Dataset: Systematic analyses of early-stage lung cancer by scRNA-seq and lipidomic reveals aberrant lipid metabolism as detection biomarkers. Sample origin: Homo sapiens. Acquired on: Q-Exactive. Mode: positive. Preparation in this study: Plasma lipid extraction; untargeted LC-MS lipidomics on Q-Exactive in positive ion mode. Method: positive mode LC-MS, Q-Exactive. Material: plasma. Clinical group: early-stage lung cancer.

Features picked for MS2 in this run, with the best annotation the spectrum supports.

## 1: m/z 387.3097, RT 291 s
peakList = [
    (75.045, 100, "C3H7O2+"),
    (57.034, 94, "C3H5O+"),
    (71.086, 80, "C5H11+"),
    (57.071, 65, "C4H9+"),
    (387.309, 63, "C22H43O5+ (precursor)"),
    (95.086, 57, "C7H11+"),
    (85.102, 49, "C6H13+"),
    (239.237, 38),
    (81.070, 38, "C6H9+"),
    (89.060, 30),
    (109.102, 29, "C8H13+"),
    (131.071, 27),
    (67.055, 25, "C5H7+"),
    (371.228, 13),
    (91.929, 13),
    (83.086, 13, "C6H11+"),
    (91.934, 12),
    (59.061, 11)
]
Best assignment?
Level 3: related to MG 18:0, with +CO (+27.9949 Da). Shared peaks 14, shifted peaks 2. That gives C22H42O5 ([M+H]+). The link is tentative.

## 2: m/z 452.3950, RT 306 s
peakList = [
    (89.060, 100),
    (239.149, 50, "C10H23O6+"),
    (133.086, 47),
    (435.368, 37, "C24H51O6+ (loss of NH3)"),
    (59.061, 34),
    (174.149, 28, "C9H20NO2+"),
    (71.086, 20, "C5H11+"),
    (57.071, 17, "C4H9+"),
    (73.029, 11, "C3H5O2+"),
    (85.102, 6, "C6H13+"),
    (436.374, 5),
    (407.340, 5, "C22H47O6+ (loss of C2H7N)"),
    (83.086, 4, "C6H11+"),
    (163.133, 4),
    (177.113, 4),
    (97.102, 4),
    (378.271, 4),
    (240.151, 4)
]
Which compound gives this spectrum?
The ion is C24H54NO6+. Class: Organooxygen compounds.

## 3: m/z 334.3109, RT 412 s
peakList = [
    (334.312, 100, "C22H40NO+ (precursor)"),
    (81.070, 33, "C6H9+"),
    (95.086, 33, "C7H11+"),
    (91.932, 27),
    (67.055, 16, "C5H7+"),
    (317.285, 14, "C22H37O+ (loss of NH3)"),
    (214.090, 11),
    (109.101, 9, "C8H13+"),
    (125.096, 8, "C8H13O+"),
    (83.086, 8, "C6H11+"),
    (69.070, 6, "C5H9+"),
    (68.991, 6),
    (55.062, 5)
]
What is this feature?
The ion is C22H40NO+.

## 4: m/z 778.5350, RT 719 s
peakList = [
    (146.982, 100, "C2H5NaO4P+"),
    (778.532, 73, "C42H78NNaO8P+ (precursor)"),
    (86.097, 47, "C5H12N+"),
    (719.465, 27),
    (595.469, 23),
    (91.932, 20),
    (184.073, 20),
    (79.055, 13, "C6H7+"),
    (236.149, 12),
    (81.070, 12, "C6H9+"),
    (95.086, 11, "C7H11+"),
    (93.070, 11, "C7H9+"),
    (71.074, 7),
    (67.055, 6, "C5H7+"),
    (59.061, 5),
    (107.086, 5, "C8H11+"),
    (558.486, 5),
    (596.470, 5)
]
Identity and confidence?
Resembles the [M+Na]+ spectrum of PC 34:1 (m/z 782.5670); the precursor differs by -H4. (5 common, 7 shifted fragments) Ion C42H78NNaO8P+, neutral C42H78NO8P. Treat the relationship as a lead only.

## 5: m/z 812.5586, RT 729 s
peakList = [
    (184.074, 100),
    (86.097, 18, "C5H12N+"),
    (125.000, 11),
    (185.077, 9),
    (812.569, 7, "C46H80NNaO7P+ (precursor)"),
    (59.061, 5),
    (104.107, 4),
    (186.078, 3),
    (60.081, 3)
]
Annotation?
The ion is C46H80NNaO7P+. Class: Glycerophospholipids. This ion alone may not settle the call.

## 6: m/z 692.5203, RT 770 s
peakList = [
    (327.253, 100, "C19H35O4+"),
    (531.382, 100, "C29H56O6P+"),
    (184.074, 96),
    (57.071, 79, "C4H9+"),
    (127.112, 63, "C8H15O+"),
    (59.061, 40),
    (109.102, 34, "C8H13+"),
    (95.086, 24, "C7H11+"),
    (499.358, 24),
    (67.055, 24, "C5H7+"),
    (81.071, 23, "C6H9+"),
    (532.387, 19),
    (463.379, 14),
    (86.097, 14, "C5H12N+"),
    (83.086, 13, "C6H11+"),
    (91.928, 13),
    (69.071, 12, "C5H9+"),
    (328.257, 11)
]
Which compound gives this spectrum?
[M+H]+ of PC 29:0, C37H74NO8P (rule-based lipid annotation). Only the total of carbons and double bonds is known.

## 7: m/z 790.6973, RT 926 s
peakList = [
    (81.071, 100, "C6H9+"),
    (95.086, 100, "C7H11+"),
    (493.426, 83, "C31H57O4+"),
    (491.410, 76, "C31H55O4+"),
    (601.521, 68, "C39H69O4+"),
    (367.336, 61, "C27H43+"),
    (67.055, 57, "C5H7+"),
    (71.086, 42, "C5H11+"),
    (69.071, 40, "C5H9+"),
    (109.102, 39, "C8H13+"),
    (83.086, 38, "C6H11+"),
    (97.102, 27, "C7H13+"),
    (385.347, 25, "C27H45O+"),
    (121.101, 24, "C9H13+"),
    (85.102, 24, "C6H13+"),
    (184.074, 23),
    (123.117, 23, "C9H15+"),
    (93.071, 23, "C7H9+")
]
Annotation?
Likely formula C49H88O6 ([M+NH4]+, ion C49H92NO6+). Class: Glycerolipids.

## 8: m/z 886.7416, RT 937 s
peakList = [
    (575.504, 100, "C37H67O4+"),
    (81.071, 35, "C6H9+"),
    (95.086, 32, "C7H11+"),
    (102.128, 31),
    (67.055, 21, "C5H7+"),
    (576.508, 21),
    (851.532, 19),
    (109.102, 17, "C8H13+"),
    (88.113, 16),
    (849.533, 15),
    (71.086, 14, "C5H11+"),
    (83.086, 12, "C6H11+"),
    (69.071, 11, "C5H9+"),
    (850.537, 10),
    (85.102, 10, "C6H13+"),
    (523.474, 10, "C33H63O4+"),
    (613.466, 8),
    (123.117, 8, "C9H15+")
]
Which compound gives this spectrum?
The ion is C55H100NO7+. Class: Glycerolipids.
